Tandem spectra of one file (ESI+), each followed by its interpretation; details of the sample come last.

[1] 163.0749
50.020 2%
51.026 8%
53.040 4%
77.039 49% C6H5+
77.062 1%
105.034 100% C7H5O+
117.075 1%
163.075 68% precursor
Ion formula C10H11O2+; adduct and structure open. (p = 1.00). RT 0.9 min.
Possible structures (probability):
Allyl benzoate, C=CCOC(=O)c1ccccc1 as [M+H]+, p=32%
Benzoylacetone, CC(=O)CC(=O)c1ccccc1 as [M+H]+, p=7%
cyclopropyl benzoate, O=C(OC1CC1)c1ccccc1 as [M+H]+, p=4%
3-hydroxypropyl benzoate, O=C(OCCCO)c1ccccc1 as [M+H-H2O]+, p=3%
2-hydroxypropyl benzoate, CC(O)COC(=O)c1ccccc1 as [M+H-H2O]+, p=3%
something else, p=51%

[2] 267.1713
57.073 2%
80.974 5% H2O3P+
98.984 100% H4O4P+
121.102 1%
133.064 1%
133.098 1%
142.076 1%
155.046 24%
211.109 16% C8H20O4P+ from *OP(=O)(OCCCC)OCCCC
249.182 2%
249.239 2%
267.172 26% precursor
Best structure, with high confidence: Tributyl phosphate, CCCCOP(=O)(OCCCC)OCCCC (C12H27O4P, [M+H]+). Class: Organic phosphoric acids and derivatives. (p = 0.92). RT 1.2 min.
Possible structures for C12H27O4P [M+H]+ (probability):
Tributyl phosphate, CCCCOP(=O)(OCCCC)OCCCC, p=92%
something else, p=8%

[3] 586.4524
59.064 1%
89.061 2%
104.107 2%
119.086 1%
125.002 1%
131.070 1%
133.085 6% C6H13O3+
148.111 1%
166.062 1%
177.113 5% C8H17O4+
184.075 5% C12H10NO+
221.137 1%
301.147 2%
311.292 1%
327.201 1%
371.229 2% C16H35O9+
415.253 27% C18H39O10+
445.231 1%
504.302 6%
527.222 4%
569.425 11% C29H61O10+
586.454 100% precursor
Likely formula C29H60O10 ([M+NH4]+, ion C29H64NO10+). Class: Organooxygen compounds. (p = 0.95). RT 1.3 min.
Possible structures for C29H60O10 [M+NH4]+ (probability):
CCCCCCCCCCCOCCOCCOCCOCCOCCOCCOCCOCCOCCO, p=20%
CCCCCCCCCC(C)OCCOCCOCCOCCOCCOCCOCCOCCOCCO (in silico), p=8%
something else, p=72%

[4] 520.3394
60.083 1%
86.097 3% C5H12N+
104.108 15% C5H14NO+
125.000 4% C2H6O4P+
166.062 1%
184.073 70% C5H15NO4P+
258.109 2%
337.273 3% C21H37O3+
443.256 1%
502.330 26% C26H49NO6P+
518.670 2%
520.339 100% precursor
[M+H]+ of LPC 18:2, C26H50NO7P (rule-based lipid annotation). RT 1.4 min.

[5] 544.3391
60.083 1%
86.097 2% C5H12N+
104.108 11% C5H14NO+
124.999 3% C2H6O4P+
166.062 1%
184.073 49% C5H15NO4P+
258.110 1%
361.275 1%
484.249 1%
485.255 3%
526.329 19% C28H49NO6P+
542.591 2%
544.339 100% precursor
Lipid: LPC 20:4 (C28H50NO7P, [M+H]+). Double-bond position and branching are not determined. RT 1.4 min.

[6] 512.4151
89.061 9% C4H9O2+
133.086 21% C6H13O3+
177.112 9% C8H17O4+
195.123 1%
221.137 3% C10H21O5+
239.149 3% C10H23O6+
283.175 3% C12H27O7+
309.190 1%
326.160 1%
327.202 63% C14H31O8+
495.389 13% C26H55O8+
512.416 100% precursor
Likely formula C26H54O8 ([M+NH4]+, ion C26H58NO8+). Class: Organooxygen compounds. (p = 0.97). RT 1.6 min.
Possible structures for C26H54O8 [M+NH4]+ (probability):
Dodecylheptaglycol, CCCCCCCCCCCCOCCOCCOCCOCCOCCOCCOCCO, p=18%
CCCCCCCCCCC(C)OCCOCCOCCOCCOCCOCCOCCO (in silico), p=7%
CCCCCCCC(CCCC)OCCOCCOCCOCCOCCOCCOCCO, p=6%
something else, p=69%

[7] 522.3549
86.098 2%
104.108 5% C5H14NO+
125.000 4%
184.074 92% C5H15NO4P+
339.289 1%
504.345 12% C26H51NO6P+
520.679 1%
522.356 100% precursor
Fragments are those of a lysophosphatidylcholine. Mass fits LPC 18:1, C26H52NO7P, as [M+H]+. The chain is known only by its carbons and double bonds. RT 1.7 min.

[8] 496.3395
60.083 2%
86.098 5%
104.108 26% C5H14NO+
125.000 8% C2H6O4P+
166.062 3%
184.073 83% C5H15NO4P+
258.110 4% C8H21NO6P+
313.274 8% C19H37O3+
419.256 3%
478.330 45% C24H49NO6P+
494.746 4%
496.339 100% precursor
LPC 16:0, C24H50NO7P, [M+H]+; lysophosphatidylcholine by its class-specific fragments. RT 1.7 min.

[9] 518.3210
86.098 2%
104.108 14% C5H14NO+
146.982 6% C2H5NaO4P+
313.274 10% C19H37O3+
415.222 2%
459.249 91% C21H41NaO7P+
516.659 1%
518.322 100% precursor
[M+Na]+ of LPC 16:0, C24H50NO7P; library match, given at the level the spectrum supports. RT 1.7 min.

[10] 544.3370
86.097 2%
104.108 13%
146.982 6% C2H5NaO4P+
339.290 8% C21H39O3+
441.238 2%
485.264 96% C23H43NaO7P+
542.590 2%
544.337 100% precursor
Likely formula C26H52NO7P ([M+Na]+, ion C26H52NNaO7P+). Class: Glycerophospholipids. (p = 0.94). RT 1.8 min.

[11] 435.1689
82.990 1%
83.051 2%
117.011 10%
129.010 2%
135.022 2%
147.021 9% C5H8O3P+
151.112 1%
159.021 3%
165.031 23% C5H10O4P+
183.042 29%
198.992 2%
210.987 1%
215.081 2%
215.096 1%
229.003 79% C5H11O6P2+
271.144 1%
319.197 3%
361.094 1%
375.228 1%
379.108 12% C15H25O7P2+
417.161 3%
435.171 100% precursor
Likely formula C19H32O7P2 ([M+H]+, ion C19H33O7P2+). Class: Benzene and substituted derivatives. (p = 0.94). RT 1.9 min.
Possible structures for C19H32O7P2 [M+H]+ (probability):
CC(C)(C)c1ccc(OP2OCC(CO)(COP(O)O)CO2)c(C(C)(C)C)c1 (in silico), p=20%
something else, p=80%

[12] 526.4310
89.061 10%
133.086 22%
177.112 10%
221.138 3%
239.149 2%
283.176 3%
309.192 1%
327.202 71% C14H31O8+
509.405 13% C27H57O8+
524.743 1%
526.432 100% precursor
Likely formula C27H56O8 ([M+NH4]+, ion C27H60NO8+). (p = 0.92). RT 1.9 min.

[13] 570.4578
89.061 8%
133.086 19% C6H13O3+
177.112 11% C8H17O4+
221.139 3% C10H21O5+
239.149 1%
265.165 2%
283.175 3% C12H27O7+
327.202 3% C14H31O8+
353.218 1%
371.229 60% C16H35O9+
511.279 1%
553.431 9% C29H61O9+
568.628 1%
570.458 100% precursor
Likely formula C29H60O9 ([M+NH4]+, ion C29H64NO9+). (p = 0.96). RT 2.0 min.
Possible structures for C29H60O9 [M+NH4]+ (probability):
CCCCCCCCCCCC(C)OCCOCCOCCOCCOCCOCCOCCOCCO, p=23%
CCCCCCCCCCCCCOCCOCCOCCOCCOCCOCCOCCOCCO, p=6%
CCCCCCC(CCCCCC)OCCOCCOCCOCCOCCOCCOCCOCCO (in silico), p=3%
something else, p=68%

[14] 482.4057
89.061 14%
104.108 7%
125.000 1%
133.086 24%
177.112 13%
184.073 4%
195.122 3%
221.138 1%
239.149 4%
282.272 1%
283.175 92% C12H27O7+
465.378 25% C25H53O7+
480.855 1%
482.402 100% precursor
Likely formula C25H52O7 ([M+NH4]+, ion C25H56NO7+). Class: Organooxygen compounds. (p = 0.94). RT 2.0 min.
Possible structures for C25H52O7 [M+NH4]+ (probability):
CCCCCCCCCCCCCOCCOCCOCCOCCOCCOCCO, p=22%
CCCCCCCCCCCC(C)OCCOCCOCCOCCOCCOCCO (in silico), p=10%
something else, p=68%

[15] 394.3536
89.060 16%
107.069 2%
133.086 18%
151.096 5% C6H15O4+
177.112 7%
195.122 100% C8H19O5+
377.092 3%
377.325 49% C21H45O5+
394.352 28% precursor
Likely formula C21H44O5 ([M+NH4]+, ion C21H48NO5+). Class: Organooxygen compounds. (p = 0.95). RT 2.2 min.
Possible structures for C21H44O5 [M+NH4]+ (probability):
2-[2-[2-(2-tridecoxyethoxy)ethoxy]ethoxy]ethanol, CCCCCCCCCCCCCOCCOCCOCCOCCO, p=26%
2-[2-[2-[2-(11-methyldodecoxy)ethoxy]ethoxy]ethoxy]ethanol, CC(C)CCCCCCCCCCOCCOCCOCCOCCO, p=3%
something else, p=71%

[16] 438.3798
89.060 16%
133.086 26%
151.096 3%
177.112 7%
195.122 3%
239.149 100% C10H23O6+
378.200 4%
421.352 43% C23H49O6+
438.379 62% precursor
Likely formula C23H48O6 ([M+NH4]+, ion C23H52NO6+). Class: Organooxygen compounds. (p = 0.98). RT 2.2 min.
Possible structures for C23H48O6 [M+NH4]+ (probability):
2-[2-[2-[2-(2-tridecoxyethoxy)ethoxy]ethoxy]ethoxy]ethanol, CCCCCCCCCCCCCOCCOCCOCCOCCOCCO, p=20%
CCCCCCCCCCCC(C)OCCOCCOCCOCCOCCO (in silico), p=8%
CC(C)CC(C)CCCC(C)CCOCCOCCOCCOCCOCCO, p=3%
something else, p=69%

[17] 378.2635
83.086 7% C6H11+
87.045 10% C4H7O2+
89.063 2%
100.112 100% C6H14N+
195.120 5%
214.962 4%
256.961 7%
258.962 4%
262.047 2%
297.010 2%
321.207 12% C19H29O4+
335.171 8%
337.190 30%
339.221 2%
355.197 12%
Ion formula C22H36NO4+; adduct and structure open. (p = 0.94). RT 2.4 min.
Possible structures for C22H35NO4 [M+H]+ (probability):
CCCCCCCCOC(=O)c1ccccc1C(=O)OCCN(CC)CC, p=10%
something else, p=90%

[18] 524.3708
60.083 2%
86.098 6%
104.108 26% C5H14NO+
125.000 10% C2H6O4P+
163.015 1%
166.063 4% C5H13NO3P+
184.073 81% C5H15NO4P+
258.110 6% C8H21NO6P+
341.305 12% C21H41O3+
447.286 5% C23H44O6P+
506.360 68% C26H53NO6P+
522.687 6%
524.370 100% precursor
Level 3: LPC 18:0 | C26H54NO7P | [M+H]+. RT 2.4 min.

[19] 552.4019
88.113 2%
104.107 3% C5H14NO+
124.998 1%
133.086 1%
184.073 68% C5H15NO4P+
331.149 2%
419.182 1%
449.239 1%
449.263 7%
449.294 2%
478.331 3% C24H49NO6P+
496.341 23% C24H51NO7P+
506.364 5% C26H53NO6P+
511.198 1%
523.273 1%
524.268 2%
534.389 6% C28H57NO6P+
550.634 1%
552.400 100% precursor
LPC 20:0, C28H58NO7P, [M+H]+; lysophosphatidylcholine by its class-specific fragments. RT 2.4 min.

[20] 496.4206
89.061 12%
104.108 3%
133.086 20%
177.112 12%
184.073 6%
195.122 2%
221.138 1%
239.149 2%
283.175 84% C12H27O7+
478.330 2%
479.393 20% C26H55O7+
496.420 100% precursor
Likely formula C26H54O7 ([M+NH4]+, ion C26H58NO7+). Class: Organooxygen compounds. (p = 0.99). RT 2.5 min.
Possible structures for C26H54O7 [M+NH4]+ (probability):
3,6,9,12,15,18-Hexaoxadotriacontan-1-ol, CCCCCCCCCCCCCCOCCOCCOCCOCCOCCOCCO, p=30%
CCCCCCCCCCCCC(C)OCCOCCOCCOCCOCCOCCO (in silico), p=7%
something else, p=63%

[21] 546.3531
86.097 3%
104.107 17% C5H14NO+
146.982 10% C2H5NaO4P+
341.305 15% C21H41O3+
443.253 4% C21H41NaO6P+
485.716 1%
487.278 100% C23H45NaO7P+
544.597 3%
546.352 63% precursor
C26H54NO7P, seen as [M+Na]+: LPC 18:0. RT 2.5 min.

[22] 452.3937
89.061 14%
133.087 26%
151.098 3%
177.113 7%
195.123 3%
239.150 100% C10H23O6+
435.368 39% C24H51O6+
452.395 68% precursor
Likely formula C24H50O6 ([M+NH4]+, ion C24H54NO6+). (p = 0.98). RT 2.6 min.
Possible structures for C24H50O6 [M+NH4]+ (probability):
CCCCCCCCCCCCCCOCCOCCOCCOCCOCCO, p=43%
CCCCCCCCCCCCC(C)OCCOCCOCCOCCOCCO (in silico), p=5%
something else, p=52%

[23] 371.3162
57.072 7%
59.062 9%
71.089 8%
83.051 5%
101.060 17% C5H9O2+
111.045 17% C6H7O2+
129.055 100% C6H9O3+
147.065 30% C6H11O4+
185.129 6%
241.181 25% C14H25O3+
259.190 39% C14H27O4+
266.998 8%
311.219 7%
329.243 8%
330.245 66%
353.327 6%
354.310 8%
354.342 9%
355.065 6%
355.109 7%
356.225 10%
371.317 98% precursor
Likely formula C22H42O4 ([M+H]+, ion C22H43O4+). Class: Fatty Acyls. (p = 0.96). RT 3.3 min.
Possible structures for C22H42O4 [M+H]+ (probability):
Dioctyl adipate, CCCCCCCCOC(=O)CCCCC(=O)OCCCCCCCC, p=30%
Di(2-ethylhexyl) adipate, CCCCC(CC)COC(=O)CCCCC(=O)OCC(CC)CCCC, p=19%
bis(2-methylheptyl) hexanedioate, CCCCCC(C)COC(=O)CCCCC(=O)OCC(C)CCCCC, p=3%
something else, p=48%

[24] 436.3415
57.074 4%
88.114 4%
149.024 67% C8H5O3+
177.112 3%
279.160 3% C16H23O4+
316.845 5%
376.916 10%
391.283 49% C24H39O4+
419.371 16%
436.344 100% precursor
Likely formula C26H42O4 ([M+NH4]+, ion C26H46NO4+). (p = 0.90). RT 3.4 min.

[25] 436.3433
71.085 1%
71.094 2%
113.133 3% C8H17+
121.028 1%
149.023 72% C8H5O3+
167.033 9%
251.051 1%
261.149 4%
272.015 2%
279.158 9% C16H23O4+
307.105 1%
358.888 2%
363.173 1%
376.871 1%
377.126 1%
390.031 1%
391.284 56% C24H39O4+
418.364 1%
419.234 3%
419.363 2%
419.378 1%
436.343 100% precursor
Likely formula C26H42O4 ([M+NH4]+, ion C26H46NO4+). Class: Benzene and substituted derivatives. (p = 0.94). RT 3.8 min.

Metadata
Sample origin: Ovis aries
Treatment: untreated control
Material: plasma
Dose: none
Dataset: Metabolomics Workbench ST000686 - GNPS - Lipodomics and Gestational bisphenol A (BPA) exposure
Keywords: Metabolomics Workbench, ST000686, MS analysis
